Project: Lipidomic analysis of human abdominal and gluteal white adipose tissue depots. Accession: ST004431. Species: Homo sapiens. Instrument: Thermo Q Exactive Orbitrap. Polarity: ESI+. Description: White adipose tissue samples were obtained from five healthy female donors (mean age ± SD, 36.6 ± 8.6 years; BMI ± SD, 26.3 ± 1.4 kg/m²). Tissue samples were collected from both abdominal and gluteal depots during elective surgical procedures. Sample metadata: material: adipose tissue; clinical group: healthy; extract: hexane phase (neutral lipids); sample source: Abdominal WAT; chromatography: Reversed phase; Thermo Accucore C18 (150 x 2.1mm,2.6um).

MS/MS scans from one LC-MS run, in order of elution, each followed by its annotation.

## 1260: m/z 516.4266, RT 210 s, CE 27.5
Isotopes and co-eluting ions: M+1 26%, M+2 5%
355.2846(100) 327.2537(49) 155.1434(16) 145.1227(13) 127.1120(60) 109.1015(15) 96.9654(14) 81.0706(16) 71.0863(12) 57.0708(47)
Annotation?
C29H58NO6+; most likely C29H54O6 as [M+NH4]+. No structure assigned. Likely class: Glycerolipids.
Peak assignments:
  m/z 57.0708 C4H9+
  m/z 71.0863 C5H11+
  m/z 81.0706 C6H9+
  m/z 109.1015 C8H13+
  m/z 127.1120 C8H15O+
  m/z 145.1227 C8H17O2+
  m/z 155.1434 C10H19O+
  m/z 327.2537 C19H35O4+
  m/z 355.2846 C21H39O4+

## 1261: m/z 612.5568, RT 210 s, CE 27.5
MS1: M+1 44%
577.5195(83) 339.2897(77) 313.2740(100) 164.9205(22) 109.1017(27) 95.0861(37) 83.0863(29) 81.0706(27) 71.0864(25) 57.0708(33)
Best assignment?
Head-group and chain ions give diacylglycerol: DG 16:0_18:1, C37H70O5, [M+NH4]+.
Peak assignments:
  m/z 57.0708 C4H9+
  m/z 71.0864 C5H11+
  m/z 81.0706 C6H9+
  m/z 83.0863 C6H11+
  m/z 95.0861 C7H11+
  m/z 109.1017 C8H13+
  m/z 313.2740 C19H37O3+
  m/z 339.2897 C21H39O3+
  m/z 577.5195 C37H69O4+

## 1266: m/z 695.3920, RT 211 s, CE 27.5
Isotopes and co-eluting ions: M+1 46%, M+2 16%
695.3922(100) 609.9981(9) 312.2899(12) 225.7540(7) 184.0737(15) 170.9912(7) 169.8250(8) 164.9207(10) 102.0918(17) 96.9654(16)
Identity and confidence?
No annotation.

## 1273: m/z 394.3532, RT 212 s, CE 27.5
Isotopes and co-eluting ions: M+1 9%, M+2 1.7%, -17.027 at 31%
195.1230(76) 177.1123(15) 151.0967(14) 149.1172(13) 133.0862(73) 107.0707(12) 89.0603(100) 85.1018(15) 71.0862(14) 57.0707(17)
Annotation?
C21H48NO5+; most likely C21H44O5 as [M+NH4]+. No structure assigned. Likely class: Organooxygen compounds.
Structure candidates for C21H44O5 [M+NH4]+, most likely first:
  2-[2-[2-(2-tridecoxyethoxy)ethoxy]ethoxy]ethanol, CCCCCCCCCCCCCOCCOCCOCCOCCO: 0.30
  2-[2-[2-[2-(11-methyldodecoxy)ethoxy]ethoxy]ethoxy]ethanol, CC(C)CCCCCCCCCCOCCOCCOCCOCCO: 0.05
  none of these: 0.65
Peak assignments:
  m/z 57.0707 C4H9+
  m/z 71.0862 C5H11+
  m/z 85.1018 C6H13+
  m/z 107.0707 C4H11O3+
  m/z 151.0967 C6H15O4+
  m/z 195.1230 C8H19O5+

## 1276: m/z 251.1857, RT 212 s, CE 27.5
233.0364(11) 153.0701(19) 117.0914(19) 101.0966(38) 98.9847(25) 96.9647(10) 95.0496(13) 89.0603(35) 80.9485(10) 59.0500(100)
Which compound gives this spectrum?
C12H27O5+; most likely C12H26O5 as [M+H]+. No structure assigned.
Peak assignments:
  m/z 59.0500 C3H7O+
  m/z 89.0603 C4H9O2+
  m/z 95.0496 C6H7O+
  m/z 101.0966 C6H13O+
  m/z 117.0914 C6H13O2+

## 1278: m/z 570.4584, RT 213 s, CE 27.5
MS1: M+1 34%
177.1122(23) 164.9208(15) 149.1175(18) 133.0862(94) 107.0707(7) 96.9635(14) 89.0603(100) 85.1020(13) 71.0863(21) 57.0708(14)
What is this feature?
C29H64NO9+; most likely C29H60O9 as [M+NH4]+. No structure assigned. Likely class: Organooxygen compounds.
Structure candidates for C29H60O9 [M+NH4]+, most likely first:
  CCCCCCCCCCCCCOCCOCCOCCOCCOCCOCCOCCOCCO: 0.13
  CCCCCCCCCCCC(C)OCCOCCOCCOCCOCCOCCOCCOCCO: 0.10
  CCCCCCCCCCOCCOCCOCCOCCOCCOCCOCCOCCOC(C)C: 0.05
  CC(C)CCCCCCCCCCOCCOCCOCCOCCOCCOCCOCCOCCO: 0.03
  none of these: 0.69
Peak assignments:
  m/z 57.0708 C4H9+
  m/z 71.0863 C5H11+
  m/z 85.1020 C6H13+
  m/z 89.0603 C4H9O2+
  m/z 107.0707 C4H11O3+
  m/z 133.0862 C6H13O3+
  m/z 177.1122 C8H17O4+

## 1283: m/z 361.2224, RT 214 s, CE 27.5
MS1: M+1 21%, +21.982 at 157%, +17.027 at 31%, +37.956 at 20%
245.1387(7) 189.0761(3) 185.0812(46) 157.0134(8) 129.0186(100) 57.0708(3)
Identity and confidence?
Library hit: Tributyl citrate; C18H32O7; [M+H]+; C(C)CCOC(=O)C(O)(CC(=O)OCCCC)CC(=O)OCCCC. Class: Organic acids and derivatives / Carboxylic acids and derivatives.
Peak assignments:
  m/z 57.0708 C4H9+ from *CCCC
  m/z 129.0186 C5H5O4+
  m/z 157.0134 C6H5O5+
  m/z 185.0812 C9H13O4+

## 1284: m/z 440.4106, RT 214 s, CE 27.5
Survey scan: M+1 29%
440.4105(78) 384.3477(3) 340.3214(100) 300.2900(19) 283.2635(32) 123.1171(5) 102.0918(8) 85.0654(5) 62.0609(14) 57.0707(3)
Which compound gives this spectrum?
C27H54NO3+; most likely C27H53NO3 as [M+H]+. No structure assigned. Likely class: Fatty Acyls.
Structure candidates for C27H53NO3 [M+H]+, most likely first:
  CCCCCCCCCCCCCCCC(=O)OCCN1C(C)(C)CC(O)CC1(C)C (in silico): 0.20
  none of these: 0.80
Peak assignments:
  m/z 62.0609 C2H8NO+
  m/z 85.0654 C5H9O+
  m/z 102.0918 C5H12NO+
  m/z 283.2635 C18H35O2+
  m/z 300.2900 C18H38NO2+
  m/z 340.3214 C21H42NO2+
  m/z 440.4105 C27H54NO3+ precursor

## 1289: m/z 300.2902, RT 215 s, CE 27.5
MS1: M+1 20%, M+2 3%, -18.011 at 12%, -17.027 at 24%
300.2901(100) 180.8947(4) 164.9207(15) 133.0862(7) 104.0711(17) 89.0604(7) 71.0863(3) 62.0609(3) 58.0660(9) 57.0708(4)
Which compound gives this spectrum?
Composition C18H38NO2+; not identified further.
Peak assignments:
  m/z 57.0708 C4H9+
  m/z 58.0660 C3H8N+
  m/z 62.0609 C2H8NO+
  m/z 71.0863 C5H11+
  m/z 104.0711 C4H10NO2+
  m/z 300.2901 C18H38NO2+ precursor

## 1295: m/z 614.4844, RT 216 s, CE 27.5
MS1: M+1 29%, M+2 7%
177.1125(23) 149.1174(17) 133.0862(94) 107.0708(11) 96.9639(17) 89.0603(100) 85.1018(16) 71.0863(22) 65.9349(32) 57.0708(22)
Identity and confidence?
C31H68NO10+; most likely C31H64O10 as [M+NH4]+. No structure assigned. Likely class: Organooxygen compounds.
Structure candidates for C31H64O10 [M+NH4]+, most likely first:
  CCCCCCCCCCCCCOCCOCCOCCOCCOCCOCCOCCOCCOCCO: 0.45
  CC(C)CCCCCCCCCCOCCOCCOCCOCCOCCOCCOCCOCCOCCO: 0.13
  none of these: 0.42
Peak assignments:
  m/z 57.0708 C4H9+
  m/z 71.0863 C5H11+
  m/z 85.1018 C6H13+
  m/z 89.0603 C4H9O2+
  m/z 107.0708 C4H11O3+
  m/z 133.0862 C6H13O3+
  m/z 177.1125 C8H17O4+

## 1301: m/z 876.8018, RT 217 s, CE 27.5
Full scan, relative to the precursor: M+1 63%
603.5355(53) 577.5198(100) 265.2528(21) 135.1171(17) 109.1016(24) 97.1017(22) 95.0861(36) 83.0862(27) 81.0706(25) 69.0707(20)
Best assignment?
[M+NH4]+ of TG 52:2, C55H102O6 (rule-based lipid annotation). Only the total of carbons and double bonds is known.
Peak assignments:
  m/z 69.0707 C5H9+
  m/z 81.0706 C6H9+
  m/z 83.0862 C6H11+
  m/z 95.0861 C7H11+
  m/z 97.1017 C7H13+
  m/z 109.1016 C8H13+
  m/z 265.2528 C18H33O+
  m/z 577.5198 C37H69O4+
  m/z 603.5355 C39H71O4+

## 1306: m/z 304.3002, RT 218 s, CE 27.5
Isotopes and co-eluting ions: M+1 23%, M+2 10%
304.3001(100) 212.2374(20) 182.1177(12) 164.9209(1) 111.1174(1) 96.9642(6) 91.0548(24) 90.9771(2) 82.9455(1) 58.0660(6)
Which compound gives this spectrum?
Benzododecinium, CCCCCCCCCCCC[N+](C)(C)Cc1ccccc1 or a close isomer (C21H38N, [M]+). Likely class: Benzene and substituted derivatives.
Structure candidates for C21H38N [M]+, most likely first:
  Benzododecinium, CCCCCCCCCCCC[N+](C)(C)Cc1ccccc1: 0.98
  none of these: 0.02
Peak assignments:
  m/z 58.0660 C3H8N+
  m/z 91.0548 C7H7+
  m/z 111.1174 C8H15+
  m/z 212.2374 C14H30N+
  m/z 304.3001 C21H38N+ precursor

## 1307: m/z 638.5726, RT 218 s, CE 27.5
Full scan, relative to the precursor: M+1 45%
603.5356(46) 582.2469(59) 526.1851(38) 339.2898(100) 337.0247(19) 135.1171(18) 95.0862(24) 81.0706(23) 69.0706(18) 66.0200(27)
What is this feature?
[M+NH4]+ of DG 18:1_18:1, C39H72O5 (rule-based lipid annotation).
Peak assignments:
  m/z 69.0706 C5H9+
  m/z 81.0706 C6H9+
  m/z 95.0862 C7H11+
  m/z 339.2898 C21H39O3+
  m/z 603.5356 C39H71O4+

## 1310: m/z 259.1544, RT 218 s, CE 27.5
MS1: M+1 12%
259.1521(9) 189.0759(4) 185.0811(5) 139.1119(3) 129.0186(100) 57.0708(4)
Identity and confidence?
C13H23O5+; most likely C13H22O5 as [M+H]+. No structure assigned. Likely class: Keto acids and derivatives.
Structure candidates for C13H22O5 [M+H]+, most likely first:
  bis(2-methylpropyl) 3-oxopentanedioate, CC(C)COC(=O)CC(=O)CC(=O)OCC(C)C: 0.09
  dibutyl 3-oxopentanedioate, CCCCOC(=O)CC(=O)CC(=O)OCCCC: 0.08
  dibutyl 2-acetylpropanedioate, CCCCOC(=O)C(C(C)=O)C(=O)OCCCC: 0.06
  bis(2-methylpropyl) 2-acetylpropanedioate, CC(=O)C(C(=O)OCC(C)C)C(=O)OCC(C)C: 0.05
  none of these: 0.72
Peak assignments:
  m/z 57.0708 C4H9+
  m/z 129.0186 C5H5O4+
  m/z 185.0811 C9H13O4+
  m/z 259.1521 C13H23O5+ precursor

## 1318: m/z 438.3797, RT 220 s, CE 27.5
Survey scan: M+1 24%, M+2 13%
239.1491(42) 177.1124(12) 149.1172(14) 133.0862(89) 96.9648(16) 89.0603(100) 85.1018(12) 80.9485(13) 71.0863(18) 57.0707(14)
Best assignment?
C23H52NO6+; most likely C23H48O6 as [M+NH4]+. No structure assigned. Likely class: Organooxygen compounds.
Structure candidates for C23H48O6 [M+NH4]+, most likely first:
  2-[2-[2-[2-(2-tridecoxyethoxy)ethoxy]ethoxy]ethoxy]ethanol, CCCCCCCCCCCCCOCCOCCOCCOCCOCCO: 0.30
  CCCCCCCCCCCC(C)OCCOCCOCCOCCOCCO (in silico): 0.07
  none of these: 0.63
Peak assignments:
  m/z 57.0707 C4H9+
  m/z 71.0863 C5H11+
  m/z 85.1018 C6H13+
  m/z 239.1491 C10H23O6+

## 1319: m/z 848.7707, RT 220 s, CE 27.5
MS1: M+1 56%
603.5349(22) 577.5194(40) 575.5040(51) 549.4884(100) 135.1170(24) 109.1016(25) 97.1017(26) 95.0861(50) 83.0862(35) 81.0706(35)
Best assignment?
triacylglycerol; TG 50:2; C53H98O6; [M+NH4]+.
Peak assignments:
  m/z 81.0706 C6H9+
  m/z 83.0862 C6H11+
  m/z 95.0861 C7H11+
  m/z 97.1017 C7H13+
  m/z 109.1016 C8H13+
  m/z 549.4884 C35H65O4+
  m/z 575.5040 C37H67O4+

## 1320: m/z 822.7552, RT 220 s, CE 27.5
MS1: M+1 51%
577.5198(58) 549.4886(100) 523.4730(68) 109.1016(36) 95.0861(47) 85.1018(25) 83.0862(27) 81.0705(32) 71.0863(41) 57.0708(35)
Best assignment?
Level 3: TG 48:1 | C51H96O6 | [M+NH4]+.
Peak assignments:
  m/z 57.0708 C4H9+
  m/z 71.0863 C5H11+
  m/z 81.0705 C6H9+
  m/z 83.0862 C6H11+
  m/z 85.1018 C6H13+
  m/z 95.0861 C7H11+
  m/z 109.1016 C8H13+
  m/z 523.4730 C33H63O4+
  m/z 549.4886 C35H65O4+
  m/z 577.5198 C37H69O4+

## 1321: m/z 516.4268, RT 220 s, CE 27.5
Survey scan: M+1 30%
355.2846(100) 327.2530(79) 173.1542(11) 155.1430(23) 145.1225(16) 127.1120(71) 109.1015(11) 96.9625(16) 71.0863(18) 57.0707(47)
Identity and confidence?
C29H58NO6+; most likely C29H54O6 as [M+NH4]+. No structure assigned. Likely class: Glycerolipids.
Peak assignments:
  m/z 57.0707 C4H9+
  m/z 71.0863 C5H11+
  m/z 109.1015 C8H13+
  m/z 127.1120 C8H15O+
  m/z 145.1225 C8H17O2+
  m/z 155.1430 C10H19O+
  m/z 173.1542 C10H21O2+
  m/z 355.2846 C21H39O4+

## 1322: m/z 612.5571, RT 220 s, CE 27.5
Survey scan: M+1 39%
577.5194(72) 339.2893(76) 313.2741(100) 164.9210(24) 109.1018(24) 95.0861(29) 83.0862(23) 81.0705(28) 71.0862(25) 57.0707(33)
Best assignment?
Fragments are those of a diacylglycerol. Mass fits DG 16:0_18:1, C37H70O5, as [M+NH4]+.
Peak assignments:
  m/z 57.0707 C4H9+
  m/z 71.0862 C5H11+
  m/z 81.0705 C6H9+
  m/z 83.0862 C6H11+
  m/z 95.0861 C7H11+
  m/z 109.1018 C8H13+
  m/z 313.2741 C19H37O3+

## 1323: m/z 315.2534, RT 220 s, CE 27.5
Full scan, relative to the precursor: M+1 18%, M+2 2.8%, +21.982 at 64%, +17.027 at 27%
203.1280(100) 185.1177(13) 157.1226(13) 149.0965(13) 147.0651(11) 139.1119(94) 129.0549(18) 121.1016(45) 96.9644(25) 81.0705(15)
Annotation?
C18H35O4+; most likely C18H34O4 as [M+H]+. No structure assigned. Likely class: Fatty Acyls.
Structure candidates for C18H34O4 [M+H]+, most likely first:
  Dibutyl sebacate, CCCCOC(=O)CCCCCCCCC(=O)OCCCC: 0.10
  bis(2-methylpropyl) decanedioate, CC(C)COC(=O)CCCCCCCCC(=O)OCC(C)C: 0.03
  none of these: 0.87
Peak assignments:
  m/z 81.0705 C6H9+
  m/z 129.0549 C6H9O3+
  m/z 139.1119 C9H15O+
  m/z 147.0651 C6H11O4+
  m/z 149.0965 C10H13O+
  m/z 157.1226 C9H17O2+
  m/z 185.1177 C10H17O3+
  m/z 203.1280 C10H19O4+

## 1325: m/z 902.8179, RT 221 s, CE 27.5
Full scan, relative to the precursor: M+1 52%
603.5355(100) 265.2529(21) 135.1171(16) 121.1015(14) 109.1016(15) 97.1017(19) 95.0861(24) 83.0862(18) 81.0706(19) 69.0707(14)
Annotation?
Level 3: TG 54:3 | C57H104O6 | [M+NH4]+.
Peak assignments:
  m/z 69.0707 C5H9+
  m/z 81.0706 C6H9+
  m/z 83.0862 C6H11+
  m/z 95.0861 C7H11+
  m/z 97.1017 C7H13+
  m/z 109.1016 C8H13+
  m/z 265.2529 C18H33O+
  m/z 603.5355 C39H71O4+

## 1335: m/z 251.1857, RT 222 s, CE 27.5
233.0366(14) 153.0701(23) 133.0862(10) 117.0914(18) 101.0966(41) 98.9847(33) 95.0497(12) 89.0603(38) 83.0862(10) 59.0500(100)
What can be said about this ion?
C12H27O5+; most likely C12H26O5 as [M+H]+. No structure assigned.
Peak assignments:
  m/z 59.0500 C3H7O+
  m/z 83.0862 C6H11+
  m/z 89.0603 C4H9O2+
  m/z 95.0497 C6H7O+
  m/z 101.0966 C6H13O+
  m/z 117.0914 C6H13O2+
  m/z 133.0862 C6H13O3+

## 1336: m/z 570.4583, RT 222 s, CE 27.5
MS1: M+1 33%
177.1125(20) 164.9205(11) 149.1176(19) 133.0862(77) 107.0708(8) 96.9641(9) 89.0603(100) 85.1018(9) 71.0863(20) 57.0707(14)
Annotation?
C29H64NO9+; most likely C29H60O9 as [M+NH4]+. No structure assigned. Likely class: Organooxygen compounds.
Structure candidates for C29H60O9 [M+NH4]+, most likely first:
  CCCCCCCCCCCCCOCCOCCOCCOCCOCCOCCOCCOCCO: 0.13
  CCCCCCCCCCCC(C)OCCOCCOCCOCCOCCOCCOCCOCCO: 0.10
  CCCCCCCCCCOCCOCCOCCOCCOCCOCCOCCOCCOC(C)C: 0.05
  CC(C)CCCCCCCCCCOCCOCCOCCOCCOCCOCCOCCOCCO: 0.03
  none of these: 0.69
Peak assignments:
  m/z 57.0707 C4H9+
  m/z 71.0863 C5H11+
  m/z 85.1018 C6H13+
  m/z 89.0603 C4H9O2+
  m/z 107.0708 C4H11O3+
  m/z 133.0862 C6H13O3+
  m/z 177.1125 C8H17O4+

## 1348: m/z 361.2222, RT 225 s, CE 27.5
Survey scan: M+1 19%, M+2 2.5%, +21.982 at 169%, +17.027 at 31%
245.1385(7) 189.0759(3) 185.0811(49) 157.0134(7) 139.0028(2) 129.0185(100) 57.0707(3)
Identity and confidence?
Level 2: Tributyl citrate | C18H32O7 | [M+H]+ | CCCCOC(=O)CC(O)(CC(=O)OCCCC)C(=O)OCCCC. Compound class: Organic acids and derivatives / Carboxylic acids and derivatives.
Peak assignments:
  m/z 57.0707 C4H9+ from *CCCC
  m/z 129.0185 C5H5O4+
  m/z 157.0134 C6H5O5+
  m/z 185.0811 C9H13O4+

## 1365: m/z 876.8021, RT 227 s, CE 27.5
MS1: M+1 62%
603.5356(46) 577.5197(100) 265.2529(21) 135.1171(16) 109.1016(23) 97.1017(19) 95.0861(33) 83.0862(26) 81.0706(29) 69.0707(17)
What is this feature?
[M+NH4]+ of TG 52:2, C55H102O6 (rule-based lipid annotation).
Peak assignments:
  m/z 69.0707 C5H9+
  m/z 81.0706 C6H9+
  m/z 83.0862 C6H11+
  m/z 95.0861 C7H11+
  m/z 97.1017 C7H13+
  m/z 109.1016 C8H13+
  m/z 265.2529 C18H33O+
  m/z 577.5197 C37H69O4+
  m/z 603.5356 C39H71O4+

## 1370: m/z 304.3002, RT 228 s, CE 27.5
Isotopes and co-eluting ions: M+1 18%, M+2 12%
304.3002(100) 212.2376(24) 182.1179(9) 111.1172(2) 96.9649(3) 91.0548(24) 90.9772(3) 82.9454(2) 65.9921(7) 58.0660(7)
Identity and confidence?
Benzododecinium, CCCCCCCCCCCC[N+](C)(C)Cc1ccccc1 or a close isomer (C21H38N, [M]+). Likely class: Benzene and substituted derivatives.
Structure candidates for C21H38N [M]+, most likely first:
  Benzododecinium, CCCCCCCCCCCC[N+](C)(C)Cc1ccccc1: 0.98
  none of these: 0.02
Peak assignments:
  m/z 58.0660 C3H8N+
  m/z 91.0548 C7H7+
  m/z 111.1172 C8H15+
  m/z 212.2376 C14H30N+
  m/z 304.3002 C21H38N+ precursor

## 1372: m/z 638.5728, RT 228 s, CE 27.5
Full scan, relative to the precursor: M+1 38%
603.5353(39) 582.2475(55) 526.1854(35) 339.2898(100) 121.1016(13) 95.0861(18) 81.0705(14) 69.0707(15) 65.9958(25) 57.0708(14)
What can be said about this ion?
[M+NH4]+ of DG 18:1_18:1, C39H72O5 (rule-based lipid annotation).
Peak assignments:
  m/z 57.0708 C4H9+
  m/z 69.0707 C5H9+
  m/z 81.0705 C6H9+
  m/z 95.0861 C7H11+
  m/z 339.2898 C21H39O3+
  m/z 603.5353 C39H71O4+

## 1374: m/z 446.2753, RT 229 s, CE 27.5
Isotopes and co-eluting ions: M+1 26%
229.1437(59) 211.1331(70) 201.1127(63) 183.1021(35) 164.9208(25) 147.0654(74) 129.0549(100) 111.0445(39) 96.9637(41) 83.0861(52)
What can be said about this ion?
Composition C22H40NO8+; not identified further.
Peak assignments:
  m/z 83.0861 C6H11+
  m/z 111.0445 C6H7O2+
  m/z 129.0549 C6H9O3+
  m/z 147.0654 C6H11O4+
  m/z 183.1021 C10H15O3+
  m/z 201.1127 C10H17O4+
  m/z 211.1331 C12H19O3+
  m/z 229.1437 C12H21O4+

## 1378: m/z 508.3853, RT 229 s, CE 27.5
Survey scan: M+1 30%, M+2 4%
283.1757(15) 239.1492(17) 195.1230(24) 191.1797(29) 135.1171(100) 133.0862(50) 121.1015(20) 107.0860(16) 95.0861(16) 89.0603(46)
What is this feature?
C26H54NO8+; most likely C26H50O8 as [M+NH4]+. No structure assigned.
Peak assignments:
  m/z 89.0603 C4H9O2+
  m/z 95.0861 C7H11+
  m/z 107.0860 C8H11+
  m/z 133.0862 C6H13O3+
  m/z 191.1797 C14H23+
  m/z 195.1230 C8H19O5+
  m/z 239.1492 C10H23O6+
  m/z 283.1757 C12H27O7+

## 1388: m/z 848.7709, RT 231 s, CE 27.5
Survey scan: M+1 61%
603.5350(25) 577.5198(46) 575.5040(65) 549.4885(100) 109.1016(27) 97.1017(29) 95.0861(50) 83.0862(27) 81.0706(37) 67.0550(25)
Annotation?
Lipid: TG 50:2 (C53H98O6, [M+NH4]+).
Peak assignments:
  m/z 67.0550 C5H7+
  m/z 81.0706 C6H9+
  m/z 83.0862 C6H11+
  m/z 95.0861 C7H11+
  m/z 97.1017 C7H13+
  m/z 109.1016 C8H13+
  m/z 549.4885 C35H65O4+
  m/z 575.5040 C37H67O4+
  m/z 577.5198 C37H69O4+

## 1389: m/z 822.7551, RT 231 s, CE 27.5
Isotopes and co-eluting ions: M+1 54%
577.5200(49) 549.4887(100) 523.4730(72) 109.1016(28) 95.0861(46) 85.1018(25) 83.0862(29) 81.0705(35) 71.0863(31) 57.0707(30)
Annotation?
[M+NH4]+ of TG 48:1, C51H96O6 (rule-based lipid annotation). Sum composition; the individual chains are not resolved.
Peak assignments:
  m/z 57.0707 C4H9+
  m/z 71.0863 C5H11+
  m/z 81.0705 C6H9+
  m/z 83.0862 C6H11+
  m/z 85.1018 C6H13+
  m/z 95.0861 C7H11+
  m/z 109.1016 C8H13+
  m/z 523.4730 C33H63O4+
  m/z 549.4887 C35H65O4+
  m/z 577.5200 C37H69O4+

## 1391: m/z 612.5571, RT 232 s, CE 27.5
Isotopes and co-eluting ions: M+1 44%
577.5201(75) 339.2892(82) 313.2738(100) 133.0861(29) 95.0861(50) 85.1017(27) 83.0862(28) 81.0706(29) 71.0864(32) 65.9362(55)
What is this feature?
diacylglycerol; DG 16:0_18:1; C37H70O5; [M+NH4]+.
Peak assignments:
  m/z 71.0864 C5H11+
  m/z 81.0706 C6H9+
  m/z 83.0862 C6H11+
  m/z 85.1017 C6H13+
  m/z 95.0861 C7H11+
  m/z 577.5201 C37H69O4+

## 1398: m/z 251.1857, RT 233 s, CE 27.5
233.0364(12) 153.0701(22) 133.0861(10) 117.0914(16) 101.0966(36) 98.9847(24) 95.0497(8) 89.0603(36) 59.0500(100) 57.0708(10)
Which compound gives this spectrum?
C12H27O5+; most likely C12H26O5 as [M+H]+. No structure assigned.
Peak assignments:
  m/z 57.0708 C4H9+
  m/z 59.0500 C3H7O+
  m/z 89.0603 C4H9O2+
  m/z 95.0497 C6H7O+
  m/z 101.0966 C6H13O+
  m/z 117.0914 C6H13O2+
  m/z 133.0861 C6H13O3+

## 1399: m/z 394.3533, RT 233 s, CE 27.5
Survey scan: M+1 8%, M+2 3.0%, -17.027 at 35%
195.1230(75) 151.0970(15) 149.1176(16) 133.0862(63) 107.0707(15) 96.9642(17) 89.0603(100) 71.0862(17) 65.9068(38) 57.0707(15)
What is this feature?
C21H48NO5+; most likely C21H44O5 as [M+NH4]+. No structure assigned. Likely class: Organooxygen compounds.
Structure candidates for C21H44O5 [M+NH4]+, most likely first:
  2-[2-[2-(2-tridecoxyethoxy)ethoxy]ethoxy]ethanol, CCCCCCCCCCCCCOCCOCCOCCOCCO: 0.13
  CCCCCCCCCCCC(C)OCCOCCOCCOCCO (in silico): 0.04
  none of these: 0.83
Peak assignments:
  m/z 57.0707 C4H9+
  m/z 71.0862 C5H11+
  m/z 107.0707 C4H11O3+
  m/z 151.0970 C6H15O4+
  m/z 195.1230 C8H19O5+

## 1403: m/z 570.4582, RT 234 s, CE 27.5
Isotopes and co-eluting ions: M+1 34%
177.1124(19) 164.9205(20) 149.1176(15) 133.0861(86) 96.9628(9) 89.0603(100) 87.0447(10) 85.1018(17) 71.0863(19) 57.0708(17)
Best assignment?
C29H64NO9+; most likely C29H60O9 as [M+NH4]+. No structure assigned. Likely class: Organooxygen compounds.
Structure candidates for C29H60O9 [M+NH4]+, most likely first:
  CCCCCCCCCCCCCOCCOCCOCCOCCOCCOCCOCCOCCO: 0.13
  CCCCCCCCCCCC(C)OCCOCCOCCOCCOCCOCCOCCOCCO: 0.10
  CCCCCCCCCCOCCOCCOCCOCCOCCOCCOCCOCCOC(C)C: 0.05
  CC(C)CCCCCCCCCCOCCOCCOCCOCCOCCOCCOCCOCCO: 0.03
  none of these: 0.69
Peak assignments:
  m/z 57.0708 C4H9+
  m/z 71.0863 C5H11+
  m/z 85.1018 C6H13+
  m/z 87.0447 C4H7O2+
  m/z 89.0603 C4H9O2+
  m/z 133.0861 C6H13O3+
  m/z 177.1124 C8H17O4+

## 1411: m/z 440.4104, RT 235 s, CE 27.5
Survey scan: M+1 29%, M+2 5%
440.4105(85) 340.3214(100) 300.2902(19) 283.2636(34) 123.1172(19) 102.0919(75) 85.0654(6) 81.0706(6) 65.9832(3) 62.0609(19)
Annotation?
C27H54NO3+; most likely C27H53NO3 as [M+H]+. No structure assigned. Likely class: Fatty Acyls.
Structure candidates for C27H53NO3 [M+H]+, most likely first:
  CCCCCCCCCCCCCCCC(=O)OCCN1C(C)(C)CC(O)CC1(C)C (in silico): 0.20
  none of these: 0.80
Peak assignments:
  m/z 62.0609 C2H8NO+
  m/z 81.0706 C6H9+
  m/z 85.0654 C5H9O+
  m/z 102.0919 C5H12NO+
  m/z 283.2636 C18H35O2+
  m/z 300.2902 C18H38NO2+
  m/z 340.3214 C21H42NO2+
  m/z 440.4105 C27H54NO3+ precursor

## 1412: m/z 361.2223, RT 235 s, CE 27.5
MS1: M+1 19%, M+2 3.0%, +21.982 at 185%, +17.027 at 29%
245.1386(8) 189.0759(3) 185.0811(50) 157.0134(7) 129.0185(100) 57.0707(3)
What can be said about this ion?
[M+H]+, C18H32O7, CCCCOC(=O)CC(O)(CC(=O)OCCCC)C(=O)OCCCC, Tributyl citrate [level 2]. Compound class: Organic acids and derivatives > Carboxylic acids and derivatives.
Peak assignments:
  m/z 57.0707 C4H9+ from *CCCC
  m/z 129.0185 C5H5O4+
  m/z 157.0134 C6H5O5+
  m/z 185.0811 C9H13O4+

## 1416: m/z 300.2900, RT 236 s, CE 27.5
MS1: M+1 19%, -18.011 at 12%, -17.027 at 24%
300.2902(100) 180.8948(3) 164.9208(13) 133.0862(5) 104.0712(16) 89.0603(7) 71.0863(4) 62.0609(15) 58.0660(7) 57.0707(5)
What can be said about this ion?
Lipid: NAE 16:0 (C18H37NO2, [M+H]+). May be an in-source fragment of 1411.
Peak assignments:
  m/z 57.0707 C4H9+
  m/z 58.0660 C3H8N+
  m/z 62.0609 C2H8NO+
  m/z 71.0863 C5H11+
  m/z 104.0712 C4H10NO2+
  m/z 300.2902 C18H38NO2+ precursor
